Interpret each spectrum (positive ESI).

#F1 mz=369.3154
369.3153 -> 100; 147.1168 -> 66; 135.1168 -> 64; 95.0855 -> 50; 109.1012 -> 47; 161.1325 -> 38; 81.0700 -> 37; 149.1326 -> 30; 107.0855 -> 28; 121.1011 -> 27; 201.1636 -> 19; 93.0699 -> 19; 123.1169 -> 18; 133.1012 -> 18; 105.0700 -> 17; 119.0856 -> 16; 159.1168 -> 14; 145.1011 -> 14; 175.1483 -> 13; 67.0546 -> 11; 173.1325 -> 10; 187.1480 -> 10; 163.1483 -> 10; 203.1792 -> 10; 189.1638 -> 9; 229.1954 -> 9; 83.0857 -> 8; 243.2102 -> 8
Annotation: The ion is C26H41O+. Class: Steroids and steroid derivatives. RT 300 s.
Peaks:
67.0546 C5H7+
81.0700 C6H9+
83.0857 C6H11+
93.0699 C7H9+
95.0855 C7H11+
105.0700 C8H9+
107.0855 C8H11+
109.1012 C8H13+
119.0856 C9H11+
121.1011 C9H13+
123.1169 C9H15+
133.1012 C10H13+
135.1168 C10H15+
145.1011 C11H13+
147.1168 C11H15+
149.1326 C11H17+
159.1168 C12H15+
161.1325 C12H17+
163.1483 C12H19+
173.1325 C13H17+ loss of C13H24O
175.1483 C13H19+ loss of C13H22O
187.1480 C14H19+ loss of C12H22O
189.1638 C14H21+ loss of C12H20O
201.1636 C15H21+ loss of C11H20O
203.1792 C15H23+ loss of C11H18O
229.1954 C17H25+ loss of C9H16O
243.2102 C18H27+ loss of C8H14O
369.3153 C26H41O+ (precursor)

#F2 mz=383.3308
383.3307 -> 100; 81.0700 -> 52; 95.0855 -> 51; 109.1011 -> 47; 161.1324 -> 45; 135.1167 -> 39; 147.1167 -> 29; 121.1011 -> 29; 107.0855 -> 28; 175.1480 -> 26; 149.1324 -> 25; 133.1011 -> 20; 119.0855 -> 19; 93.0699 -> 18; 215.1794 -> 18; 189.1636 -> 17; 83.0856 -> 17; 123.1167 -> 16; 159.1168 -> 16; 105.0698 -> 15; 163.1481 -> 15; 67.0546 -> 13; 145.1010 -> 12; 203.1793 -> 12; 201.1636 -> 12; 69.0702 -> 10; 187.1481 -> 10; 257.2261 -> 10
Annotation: The ion is C27H43O+. Class: Steroids and steroid derivatives. RT 303 s.
Peaks:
67.0546 C5H7+
69.0702 C5H9+
81.0700 C6H9+
83.0856 C6H11+
93.0699 C7H9+
95.0855 C7H11+
105.0698 C8H9+
107.0855 C8H11+
109.1011 C8H13+
119.0855 C9H11+
121.1011 C9H13+
123.1167 C9H15+
133.1011 C10H13+
135.1167 C10H15+
145.1010 C11H13+
147.1167 C11H15+
149.1324 C11H17+
159.1168 C12H15+
161.1324 C12H17+
163.1481 C12H19+
175.1480 C13H19+
187.1481 C14H19+ loss of C13H24O
189.1636 C14H21+ loss of C13H22O
201.1636 C15H21+ loss of C12H22O
203.1793 C15H23+ loss of C12H20O
215.1794 C16H23+ loss of C11H20O
257.2261 C19H29+ loss of C8H14O
383.3307 C27H43O+ (precursor)

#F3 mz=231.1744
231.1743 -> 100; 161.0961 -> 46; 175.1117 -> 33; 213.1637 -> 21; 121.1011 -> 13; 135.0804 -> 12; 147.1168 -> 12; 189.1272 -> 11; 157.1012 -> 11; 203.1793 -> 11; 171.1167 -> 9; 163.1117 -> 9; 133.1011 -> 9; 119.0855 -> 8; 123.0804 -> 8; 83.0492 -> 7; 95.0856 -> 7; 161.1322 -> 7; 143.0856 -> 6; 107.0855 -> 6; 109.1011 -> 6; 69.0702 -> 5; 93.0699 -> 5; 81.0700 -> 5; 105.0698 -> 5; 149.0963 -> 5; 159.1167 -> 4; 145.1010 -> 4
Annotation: The ion is C16H23O+. RT 302 s.
Peaks:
69.0702 C5H9+ loss of C11H14O
81.0700 C6H9+ loss of C10H14O
83.0492 C5H7O+ loss of C11H16
93.0699 C7H9+ loss of C9H14O
95.0856 C7H11+ loss of C9H12O
105.0698 C8H9+ loss of C8H14O
107.0855 C8H11+ loss of C8H12O
109.1011 C8H13+ loss of C8H10O
119.0855 C9H11+ loss of C7H12O
121.1011 C9H13+ loss of C7H10O
123.0804 C8H11O+ loss of C8H12
133.1011 C10H13+ loss of C6H10O
135.0804 C9H11O+ loss of C7H12
143.0856 C11H11+ loss of C5H12O
145.1010 C11H13+ loss of C5H10O
147.1168 C11H15+ loss of C5H8O
149.0963 C10H13O+ loss of C6H10
157.1012 C12H13+ loss of C4H10O
159.1167 C12H15+ loss of C4H8O
161.0961 C11H13O+ loss of C5H10
161.1322 C12H17+ loss of C4H6O
163.1117 C11H15O+ loss of C5H8
171.1167 C13H15+ loss of C3H8O
175.1117 C12H15O+ loss of C4H8
189.1272 C13H17O+ loss of C3H6
203.1793 C15H23+ loss of CO
213.1637 C16H21+ loss of H2O
231.1743 C16H23O+ (precursor)

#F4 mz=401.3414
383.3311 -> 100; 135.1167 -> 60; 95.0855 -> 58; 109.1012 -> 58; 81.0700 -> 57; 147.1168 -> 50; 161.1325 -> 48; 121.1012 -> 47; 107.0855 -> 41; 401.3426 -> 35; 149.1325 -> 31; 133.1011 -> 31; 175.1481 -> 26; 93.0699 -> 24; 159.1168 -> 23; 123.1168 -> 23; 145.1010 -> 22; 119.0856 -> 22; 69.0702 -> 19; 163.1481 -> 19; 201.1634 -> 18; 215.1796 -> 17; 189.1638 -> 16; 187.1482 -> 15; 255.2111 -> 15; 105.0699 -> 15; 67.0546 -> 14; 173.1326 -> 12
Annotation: The ion is C27H45O2+. Class: Steroids and steroid derivatives. RT 306 s.
Peaks:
67.0546 C5H7+
69.0702 C5H9+
81.0700 C6H9+
93.0699 C7H9+
95.0855 C7H11+
105.0699 C8H9+
107.0855 C8H11+
109.1012 C8H13+
119.0856 C9H11+
121.1012 C9H13+
123.1168 C9H15+
133.1011 C10H13+
135.1167 C10H15+
145.1010 C11H13+
147.1168 C11H15+
149.1325 C11H17+
159.1168 C12H15+
161.1325 C12H17+
163.1481 C12H19+
173.1326 C13H17+
175.1481 C13H19+
187.1482 C14H19+
189.1638 C14H21+
201.1634 C15H21+
215.1796 C16H23+ loss of C11H22O2
255.2111 C19H27+ loss of C8H18O2
383.3311 C27H43O+ loss of H2O
401.3426 C27H45O2+ (precursor)

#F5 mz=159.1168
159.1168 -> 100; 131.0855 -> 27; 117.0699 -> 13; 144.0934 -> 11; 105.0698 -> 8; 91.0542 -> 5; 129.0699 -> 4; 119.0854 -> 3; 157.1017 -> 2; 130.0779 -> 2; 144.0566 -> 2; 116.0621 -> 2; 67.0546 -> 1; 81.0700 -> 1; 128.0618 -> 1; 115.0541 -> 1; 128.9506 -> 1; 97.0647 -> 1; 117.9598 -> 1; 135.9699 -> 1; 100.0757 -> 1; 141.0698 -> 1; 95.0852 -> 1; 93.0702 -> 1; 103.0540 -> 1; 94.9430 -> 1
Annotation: The ion is C12H15+. May be an in-source fragment. RT 301 s.
Peaks:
67.0546 C5H7+ loss of C7H8
81.0700 C6H9+ loss of C6H6
91.0542 C7H7+ loss of C5H8
105.0698 C8H9+ loss of C4H6
117.0699 C9H9+ loss of C3H6
119.0854 C9H11+ loss of C3H4
129.0699 C10H9+ loss of C2H6
131.0855 C10H11+ loss of C2H4
144.0934 C11H12+•
159.1168 C12H15+ (precursor)

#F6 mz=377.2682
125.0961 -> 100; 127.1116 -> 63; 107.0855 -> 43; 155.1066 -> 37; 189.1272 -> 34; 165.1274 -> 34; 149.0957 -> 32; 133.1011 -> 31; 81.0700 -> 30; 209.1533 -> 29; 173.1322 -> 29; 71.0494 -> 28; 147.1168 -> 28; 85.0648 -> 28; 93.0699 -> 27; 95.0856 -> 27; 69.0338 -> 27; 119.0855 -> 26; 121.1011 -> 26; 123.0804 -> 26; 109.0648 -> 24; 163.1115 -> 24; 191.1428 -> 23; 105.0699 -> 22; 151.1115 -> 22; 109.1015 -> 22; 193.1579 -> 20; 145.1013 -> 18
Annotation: The ion is C23H37O4+. Another ion of the same compound would help confirm this. RT 291 s.
Peaks:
69.0338 C4H5O+
71.0494 C4H7O+
81.0700 C6H9+
85.0648 C5H9O+
93.0699 C7H9+
95.0856 C7H11+
105.0699 C8H9+
107.0855 C8H11+
109.0648 C7H9O+
109.1015 C8H13+
119.0855 C9H11+
121.1011 C9H13+
123.0804 C8H11O+
125.0961 C8H13O+
127.1116 C8H15O+
133.1011 C10H13+
145.1013 C11H13+
147.1168 C11H15+
149.0957 C10H13O+
151.1115 C10H15O+
155.1066 C9H15O2+
163.1115 C11H15O+
165.1274 C11H17O+
173.1322 C13H17+
189.1272 C13H17O+ loss of C10H20O3
191.1428 C13H19O+ loss of C10H18O3
193.1579 C13H21O+ loss of C10H16O3
209.1533 C13H21O2+ loss of C10H16O2

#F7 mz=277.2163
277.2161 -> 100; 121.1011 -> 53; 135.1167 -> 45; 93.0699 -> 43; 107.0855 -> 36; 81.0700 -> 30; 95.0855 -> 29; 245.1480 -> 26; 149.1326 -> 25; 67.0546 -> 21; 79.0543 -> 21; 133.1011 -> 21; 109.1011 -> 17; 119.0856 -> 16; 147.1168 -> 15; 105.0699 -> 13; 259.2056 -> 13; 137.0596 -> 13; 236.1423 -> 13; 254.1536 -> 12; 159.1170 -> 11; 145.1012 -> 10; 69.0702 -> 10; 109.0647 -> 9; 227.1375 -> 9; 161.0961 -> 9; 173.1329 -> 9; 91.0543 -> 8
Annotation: The ion is C18H29O2+. RT 292 s.
Peaks:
67.0546 C5H7+
69.0702 C5H9+
79.0543 C6H7+ loss of C12H22O2
81.0700 C6H9+ loss of C12H20O2
91.0543 C7H7+ loss of C11H22O2
93.0699 C7H9+ loss of C11H20O2
95.0855 C7H11+ loss of C11H18O2
105.0699 C8H9+ loss of C10H20O2
107.0855 C8H11+ loss of C10H18O2
109.0647 C7H9O+ loss of C11H20O
109.1011 C8H13+ loss of C10H16O2
119.0856 C9H11+ loss of C9H18O2
121.1011 C9H13+ loss of C9H16O2
133.1011 C10H13+ loss of C8H16O2
135.1167 C10H15+ loss of C8H14O2
137.0596 C8H9O2+ loss of C10H20
145.1012 C11H13+ loss of C7H16O2
147.1168 C11H15+ loss of C7H14O2
149.1326 C11H17+ loss of C7H12O2
159.1170 C12H15+ loss of C6H14O2
161.0961 C11H13O+ loss of C7H16O
173.1329 C13H17+ loss of C5H12O2
259.2056 C18H27O+ loss of H2O
277.2161 C18H29O2+ (precursor)

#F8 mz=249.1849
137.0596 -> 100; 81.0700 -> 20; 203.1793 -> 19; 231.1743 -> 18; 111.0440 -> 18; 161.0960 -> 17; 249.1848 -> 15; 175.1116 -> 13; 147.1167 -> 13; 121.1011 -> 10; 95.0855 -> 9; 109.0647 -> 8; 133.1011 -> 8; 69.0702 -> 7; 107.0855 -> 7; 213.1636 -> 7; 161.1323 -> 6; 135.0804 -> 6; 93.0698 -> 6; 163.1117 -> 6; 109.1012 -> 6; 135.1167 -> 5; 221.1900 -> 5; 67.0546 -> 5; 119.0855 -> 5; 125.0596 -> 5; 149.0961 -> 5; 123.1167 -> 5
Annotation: The ion is C16H25O2+. RT 302 s.
Peaks:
67.0546 C5H7+ loss of C11H18O2
69.0702 C5H9+ loss of C11H16O2
81.0700 C6H9+ loss of C10H16O2
93.0698 C7H9+ loss of C9H16O2
95.0855 C7H11+ loss of C9H14O2
107.0855 C8H11+ loss of C8H14O2
109.0647 C7H9O+ loss of C9H16O
109.1012 C8H13+ loss of C8H12O2
111.0440 C6H7O2+ loss of C10H18
119.0855 C9H11+ loss of C7H14O2
121.1011 C9H13+ loss of C7H12O2
123.1167 C9H15+ loss of C7H10O2
125.0596 C7H9O2+ loss of C9H16
133.1011 C10H13+ loss of C6H12O2
135.0804 C9H11O+ loss of C7H14O
135.1167 C10H15+ loss of C6H10O2
137.0596 C8H9O2+ loss of C8H16
147.1167 C11H15+ loss of C5H10O2
149.0961 C10H13O+ loss of C6H12O
161.0960 C11H13O+ loss of C5H12O
161.1323 C12H17+ loss of C4H8O2
163.1117 C11H15O+ loss of C5H10O
175.1116 C12H15O+ loss of C4H10O
203.1793 C15H23+ loss of CH2O2
213.1636 C16H21+ loss of 2 H2O
221.1900 C15H25O+ loss of CO
231.1743 C16H23O+ loss of H2O
249.1848 C16H25O2+ (precursor)

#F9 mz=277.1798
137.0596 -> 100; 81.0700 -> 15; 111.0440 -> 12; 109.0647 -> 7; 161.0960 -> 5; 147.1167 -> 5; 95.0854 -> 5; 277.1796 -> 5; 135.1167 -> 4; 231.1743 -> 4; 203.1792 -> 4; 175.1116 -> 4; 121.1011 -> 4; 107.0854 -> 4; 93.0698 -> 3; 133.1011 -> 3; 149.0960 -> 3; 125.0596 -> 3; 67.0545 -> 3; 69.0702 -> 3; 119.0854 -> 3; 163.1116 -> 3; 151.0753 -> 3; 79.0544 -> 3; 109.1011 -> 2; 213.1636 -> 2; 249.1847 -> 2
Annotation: The ion is C17H25O3+. RT 301 s.
Peaks:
81.0700 C6H9+ loss of C11H16O3
95.0854 C7H11+ loss of C10H14O3
109.0647 C7H9O+ loss of C10H16O2
111.0440 C6H7O2+ loss of C11H18O
135.1167 C10H15+ loss of C7H10O3
137.0596 C8H9O2+ loss of C9H16O
147.1167 C11H15+ loss of C6H10O3
161.0960 C11H13O+ loss of C6H12O2
203.1792 C15H23+ loss of C2H2O3
231.1743 C16H23O+ loss of CH2O2
277.1796 C17H25O3+ (precursor)

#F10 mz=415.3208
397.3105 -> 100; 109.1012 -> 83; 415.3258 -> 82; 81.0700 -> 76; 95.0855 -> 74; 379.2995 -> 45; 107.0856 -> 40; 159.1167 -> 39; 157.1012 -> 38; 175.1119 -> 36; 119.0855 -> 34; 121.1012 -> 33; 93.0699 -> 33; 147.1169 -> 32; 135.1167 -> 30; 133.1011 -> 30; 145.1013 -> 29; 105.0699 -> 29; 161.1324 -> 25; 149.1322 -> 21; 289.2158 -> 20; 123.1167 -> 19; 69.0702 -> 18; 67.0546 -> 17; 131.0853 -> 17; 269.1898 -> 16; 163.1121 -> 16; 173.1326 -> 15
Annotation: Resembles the [M+H-H2O]+ spectrum of cholestan-6-oxo-3,5-diol (LMST01010126) (CC(C)CCCC(C)C1CCC2C3CC(=O)C4(O)CC(O)CCC4(C)C3CCC12C, m/z 401.3414); the precursor differs by +O -H2. (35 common, 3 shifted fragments) That gives C27H43O3+. Reads as CH2 oxidized to a carbonyl. Treat the relationship as a lead only. RT 307 s.
Peaks:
67.0546 C5H7+
69.0702 C5H9+
81.0700 C6H9+
93.0699 C7H9+
95.0855 C7H11+
105.0699 C8H9+
107.0856 C8H11+
109.1012 C8H13+
119.0855 C9H11+
121.1012 C9H13+
123.1167 C9H15+
131.0853 C10H11+
133.1011 C10H13+
135.1167 C10H15+
145.1013 C11H13+
147.1169 C11H15+
149.1322 C11H17+
157.1012 C12H13+
159.1167 C12H15+
161.1324 C12H17+
163.1121 C11H15O+
173.1326 C13H17+
175.1119 C12H15O+
379.2995 C27H39O+ loss of 2 H2O
397.3105 C27H41O2+ loss of H2O

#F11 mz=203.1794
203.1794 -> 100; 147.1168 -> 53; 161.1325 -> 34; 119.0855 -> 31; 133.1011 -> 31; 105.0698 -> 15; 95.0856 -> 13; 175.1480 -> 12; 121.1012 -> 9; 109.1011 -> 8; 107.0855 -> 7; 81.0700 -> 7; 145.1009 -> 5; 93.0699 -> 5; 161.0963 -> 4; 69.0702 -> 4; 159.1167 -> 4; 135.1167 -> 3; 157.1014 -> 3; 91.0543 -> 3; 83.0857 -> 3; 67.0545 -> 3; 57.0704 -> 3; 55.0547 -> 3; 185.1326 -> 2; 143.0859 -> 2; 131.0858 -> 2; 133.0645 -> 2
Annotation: The ion is C15H23+. RT 303 s.
Peaks:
55.0547 C4H7+ loss of C11H16
57.0704 C4H9+ loss of C11H14
67.0545 C5H7+ loss of C10H16
69.0702 C5H9+ loss of C10H14
81.0700 C6H9+ loss of C9H14
83.0857 C6H11+ loss of C9H12
91.0543 C7H7+ loss of C8H16
93.0699 C7H9+ loss of C8H14
95.0856 C7H11+ loss of C8H12
105.0698 C8H9+ loss of C7H14
107.0855 C8H11+ loss of C7H12
109.1011 C8H13+ loss of C7H10
119.0855 C9H11+ loss of C6H12
121.1012 C9H13+ loss of C6H10
133.1011 C10H13+ loss of C5H10
135.1167 C10H15+ loss of C5H8
145.1009 C11H13+ loss of C4H10
147.1168 C11H15+ loss of C4H8
159.1167 C12H15+ loss of C3H8
161.1325 C12H17+ loss of C3H6
175.1480 C13H19+ loss of C2H4
203.1794 C15H23+ (precursor)

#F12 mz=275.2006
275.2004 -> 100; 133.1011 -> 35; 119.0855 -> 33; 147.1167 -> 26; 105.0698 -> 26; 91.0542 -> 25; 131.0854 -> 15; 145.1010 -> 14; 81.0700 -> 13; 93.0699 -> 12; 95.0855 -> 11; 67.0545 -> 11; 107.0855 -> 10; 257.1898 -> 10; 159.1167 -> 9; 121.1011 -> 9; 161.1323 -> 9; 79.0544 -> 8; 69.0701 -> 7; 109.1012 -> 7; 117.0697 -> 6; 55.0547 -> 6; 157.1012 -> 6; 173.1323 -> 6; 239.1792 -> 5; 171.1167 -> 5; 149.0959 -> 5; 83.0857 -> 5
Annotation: The ion is C18H27O2+. RT 297 s.
Peaks:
55.0547 C4H7+
67.0545 C5H7+
69.0701 C5H9+
79.0544 C6H7+ loss of C12H20O2
81.0700 C6H9+ loss of C12H18O2
83.0857 C6H11+ loss of C12H16O2
91.0542 C7H7+ loss of C11H20O2
93.0699 C7H9+ loss of C11H18O2
95.0855 C7H11+ loss of C11H16O2
105.0698 C8H9+ loss of C10H18O2
107.0855 C8H11+ loss of C10H16O2
109.1012 C8H13+ loss of C10H14O2
117.0697 C9H9+ loss of C9H18O2
119.0855 C9H11+ loss of C9H16O2
121.1011 C9H13+ loss of C9H14O2
131.0854 C10H11+ loss of C8H16O2
133.1011 C10H13+ loss of C8H14O2
145.1010 C11H13+ loss of C7H14O2
147.1167 C11H15+ loss of C7H12O2
149.0959 C10H13O+ loss of C8H14O
157.1012 C12H13+ loss of C6H14O2
159.1167 C12H15+ loss of C6H12O2
161.1323 C12H17+ loss of C6H10O2
171.1167 C13H15+ loss of C5H12O2
173.1323 C13H17+ loss of C5H10O2
239.1792 C18H23+ loss of 2 H2O
257.1898 C18H25O+ loss of H2O
275.2004 C18H27O2+ (precursor)

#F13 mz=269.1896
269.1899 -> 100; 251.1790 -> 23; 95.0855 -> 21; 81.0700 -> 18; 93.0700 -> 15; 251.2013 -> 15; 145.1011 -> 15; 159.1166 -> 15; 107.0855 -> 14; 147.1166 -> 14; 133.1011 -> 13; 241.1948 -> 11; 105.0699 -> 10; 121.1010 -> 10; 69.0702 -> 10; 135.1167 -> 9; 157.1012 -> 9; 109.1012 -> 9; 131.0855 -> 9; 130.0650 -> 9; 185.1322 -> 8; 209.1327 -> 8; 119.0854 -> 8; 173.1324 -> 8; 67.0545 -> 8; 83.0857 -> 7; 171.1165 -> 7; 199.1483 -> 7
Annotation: The ion is C19H25O+. RT 293 s.
Peaks:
67.0545 C5H7+
69.0702 C5H9+
81.0700 C6H9+ loss of C13H16O
83.0857 C6H11+ loss of C13H14O
93.0700 C7H9+ loss of C12H16O
95.0855 C7H11+ loss of C12H14O
105.0699 C8H9+ loss of C11H16O
107.0855 C8H11+ loss of C11H14O
109.1012 C8H13+ loss of C11H12O
119.0854 C9H11+ loss of C10H14O
121.1010 C9H13+ loss of C10H12O
131.0855 C10H11+ loss of C9H14O
133.1011 C10H13+ loss of C9H12O
135.1167 C10H15+ loss of C9H10O
145.1011 C11H13+ loss of C8H12O
147.1166 C11H15+ loss of C8H10O
157.1012 C12H13+ loss of C7H12O
159.1166 C12H15+ loss of C7H10O
171.1165 C13H15+ loss of C6H10O
173.1324 C13H17+ loss of C6H8O
185.1322 C14H17+ loss of C5H8O
199.1483 C15H19+ loss of C4H6O
209.1327 C16H17+ loss of C3H8O
241.1948 C18H25+ loss of CO
251.1790 C19H23+ loss of H2O
269.1899 C19H25O+ (precursor)

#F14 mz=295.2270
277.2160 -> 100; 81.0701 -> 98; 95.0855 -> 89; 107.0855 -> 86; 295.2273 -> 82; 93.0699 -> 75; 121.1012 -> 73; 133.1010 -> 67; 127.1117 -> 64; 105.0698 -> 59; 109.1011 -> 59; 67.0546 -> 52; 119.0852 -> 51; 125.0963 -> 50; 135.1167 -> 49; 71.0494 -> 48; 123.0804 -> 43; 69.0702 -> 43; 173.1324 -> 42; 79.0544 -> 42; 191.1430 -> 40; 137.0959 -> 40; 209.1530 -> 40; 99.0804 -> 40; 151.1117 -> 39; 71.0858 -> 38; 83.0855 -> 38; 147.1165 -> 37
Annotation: The ion is C18H31O3+. RT 289 s.
Peaks:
67.0546 C5H7+
69.0702 C5H9+
71.0494 C4H7O+
71.0858 C5H11+
79.0544 C6H7+
81.0701 C6H9+
83.0855 C6H11+
93.0699 C7H9+
95.0855 C7H11+
99.0804 C6H11O+ loss of C12H20O2
105.0698 C8H9+ loss of C10H22O3
107.0855 C8H11+ loss of C10H20O3
109.1011 C8H13+ loss of C10H18O3
119.0852 C9H11+ loss of C9H20O3
121.1012 C9H13+ loss of C9H18O3
123.0804 C8H11O+ loss of C10H20O2
125.0963 C8H13O+ loss of C10H18O2
127.1117 C8H15O+ loss of C10H16O2
133.1010 C10H13+ loss of C8H18O3
135.1167 C10H15+ loss of C8H16O3
137.0959 C9H13O+ loss of C9H18O2
147.1165 C11H15+ loss of C7H16O3
151.1117 C10H15O+ loss of C8H16O2
191.1430 C13H19O+ loss of C5H12O2
209.1530 C13H21O2+ loss of C5H10O
277.2160 C18H29O2+ loss of H2O
295.2273 C18H31O3+ (precursor)

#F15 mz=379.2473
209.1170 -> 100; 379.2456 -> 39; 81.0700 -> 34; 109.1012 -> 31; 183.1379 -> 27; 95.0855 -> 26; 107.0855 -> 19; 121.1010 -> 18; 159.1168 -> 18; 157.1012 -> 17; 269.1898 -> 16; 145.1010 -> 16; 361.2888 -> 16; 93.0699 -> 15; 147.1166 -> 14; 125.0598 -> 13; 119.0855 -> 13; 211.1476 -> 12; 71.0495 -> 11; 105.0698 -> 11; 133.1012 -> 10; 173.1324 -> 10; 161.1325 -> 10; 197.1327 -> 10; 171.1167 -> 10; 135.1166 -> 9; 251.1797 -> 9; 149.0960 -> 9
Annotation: Ion C22H35O5+, likely [M+H]+ of C22H34O5; structure open. RT 298 s.
Peaks:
71.0495 C4H7O+
81.0700 C6H9+
93.0699 C7H9+
95.0855 C7H11+
105.0698 C8H9+
107.0855 C8H11+
109.1012 C8H13+
119.0855 C9H11+
121.1010 C9H13+
125.0598 C7H9O2+
133.1012 C10H13+
135.1166 C10H15+
145.1010 C11H13+
147.1166 C11H15+
149.0960 C10H13O+
157.1012 C12H13+
159.1168 C12H15+
161.1325 C12H17+
171.1167 C13H15+
173.1324 C13H17+
183.1379 C11H19O2+ loss of C11H16O3
197.1327 C15H17+ loss of C7H18O5
209.1170 C12H17O3+ loss of C10H18O2
251.1797 C19H23+ loss of C3H12O5
269.1898 C19H25O+ loss of C3H10O4
379.2456 C22H35O5+ (precursor)

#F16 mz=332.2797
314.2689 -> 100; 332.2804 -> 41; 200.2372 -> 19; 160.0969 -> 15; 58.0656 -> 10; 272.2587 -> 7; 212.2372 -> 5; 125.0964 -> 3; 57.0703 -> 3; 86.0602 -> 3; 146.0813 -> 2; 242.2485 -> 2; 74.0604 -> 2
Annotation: The ion is C18H38NO4+. RT 300 s.
Peaks:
58.0656 C3H8N+
160.0969 C7H14NO3+ loss of C11H24O
200.2372 C13H30N+ loss of C5H8O4
212.2372 C14H30N+ loss of C4H8O4
272.2587 C16H34NO2+ loss of C2H4O2
314.2689 C18H36NO3+ loss of H2O
332.2804 C18H38NO4+ (precursor)

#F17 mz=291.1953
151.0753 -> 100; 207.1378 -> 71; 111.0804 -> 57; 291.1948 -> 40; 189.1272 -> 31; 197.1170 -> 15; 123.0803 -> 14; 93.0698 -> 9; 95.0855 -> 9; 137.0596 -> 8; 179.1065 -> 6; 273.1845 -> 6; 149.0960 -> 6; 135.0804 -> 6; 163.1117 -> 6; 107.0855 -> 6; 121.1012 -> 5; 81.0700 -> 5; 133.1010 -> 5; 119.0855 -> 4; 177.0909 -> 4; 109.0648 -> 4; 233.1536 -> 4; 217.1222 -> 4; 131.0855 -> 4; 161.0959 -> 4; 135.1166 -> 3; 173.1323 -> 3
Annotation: The ion is C18H27O3+. RT 288 s.
Peaks:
81.0700 C6H9+
93.0698 C7H9+ loss of C11H18O3
95.0855 C7H11+ loss of C11H16O3
107.0855 C8H11+ loss of C10H16O3
109.0648 C7H9O+ loss of C11H18O2
111.0804 C7H11O+ loss of C11H16O2
119.0855 C9H11+ loss of C9H16O3
121.1012 C9H13+ loss of C9H14O3
123.0803 C8H11O+ loss of C10H16O2
133.1010 C10H13+ loss of C8H14O3
135.0804 C9H11O+ loss of C9H16O2
137.0596 C8H9O2+ loss of C10H18O
149.0960 C10H13O+ loss of C8H14O2
151.0753 C9H11O2+ loss of C9H16O
163.1117 C11H15O+ loss of C7H12O2
177.0909 C11H13O2+ loss of C7H14O
179.1065 C11H15O2+ loss of C7H12O
189.1272 C13H17O+ loss of C5H10O2
197.1170 C11H17O3+ loss of C7H10
207.1378 C13H19O2+ loss of C5H8O
233.1536 C15H21O2+ loss of C3H6O
273.1845 C18H25O2+ loss of H2O
291.1948 C18H27O3+ (precursor)

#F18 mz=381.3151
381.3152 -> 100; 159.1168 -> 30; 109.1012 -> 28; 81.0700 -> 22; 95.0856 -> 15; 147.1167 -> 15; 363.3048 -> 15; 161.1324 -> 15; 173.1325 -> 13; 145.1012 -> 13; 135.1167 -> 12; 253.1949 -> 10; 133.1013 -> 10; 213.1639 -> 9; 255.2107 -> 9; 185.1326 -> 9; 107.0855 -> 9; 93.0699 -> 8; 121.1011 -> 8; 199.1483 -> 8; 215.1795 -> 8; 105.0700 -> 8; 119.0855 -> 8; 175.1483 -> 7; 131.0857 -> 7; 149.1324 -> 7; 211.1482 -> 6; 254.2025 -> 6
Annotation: The ion is C27H41O+. RT 296 s.
Peaks:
81.0700 C6H9+
93.0699 C7H9+
95.0856 C7H11+
105.0700 C8H9+
107.0855 C8H11+
109.1012 C8H13+
119.0855 C9H11+
121.1011 C9H13+
131.0857 C10H11+
133.1013 C10H13+
135.1167 C10H15+
145.1012 C11H13+
147.1167 C11H15+
149.1324 C11H17+
159.1168 C12H15+
161.1324 C12H17+
173.1325 C13H17+
175.1483 C13H19+
185.1326 C14H17+ loss of C13H24O
199.1483 C15H19+ loss of C12H22O
211.1482 C16H19+ loss of C11H22O
213.1639 C16H21+ loss of C11H20O
215.1795 C16H23+ loss of C11H18O
253.1949 C19H25+ loss of C8H16O
254.2025 C19H26+•
255.2107 C19H27+ loss of C8H14O
363.3048 C27H39+ loss of H2O
381.3152 C27H41O+ (precursor)

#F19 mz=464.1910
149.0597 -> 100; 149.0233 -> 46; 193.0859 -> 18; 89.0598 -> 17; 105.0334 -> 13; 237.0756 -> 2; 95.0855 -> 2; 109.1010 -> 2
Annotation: Ion C23H30NO9+, likely [M+NH4]+ of C23H26O9; structure open. Class: Benzene and substituted derivatives. RT 296 s.
Peaks:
89.0598 C4H9O2+
105.0334 C7H5O+
149.0233 C8H5O3+
149.0597 C9H9O2+
193.0859 C11H13O3+
Structure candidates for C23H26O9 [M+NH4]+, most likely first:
O=C(OCCOCCOC(=O)c1ccccc1C(=O)OCCOCCO)c1ccccc1 (in silico) 0.23
something else 0.77

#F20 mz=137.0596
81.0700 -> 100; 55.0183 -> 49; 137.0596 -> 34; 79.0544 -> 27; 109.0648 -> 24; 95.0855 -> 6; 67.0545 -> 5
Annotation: The ion is C8H9O2+. RT 303 s.
Peaks:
55.0183 C3H3O+ loss of C5H6O
67.0545 C5H7+ loss of C3H2O2
79.0544 C6H7+ loss of C2H2O2
81.0700 C6H9+ loss of C2O2
109.0648 C7H9O+ loss of CO
137.0596 C8H9O2+ (precursor)

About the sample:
Source given for the study: environmental samples
Instrument: Q Exactive
Method: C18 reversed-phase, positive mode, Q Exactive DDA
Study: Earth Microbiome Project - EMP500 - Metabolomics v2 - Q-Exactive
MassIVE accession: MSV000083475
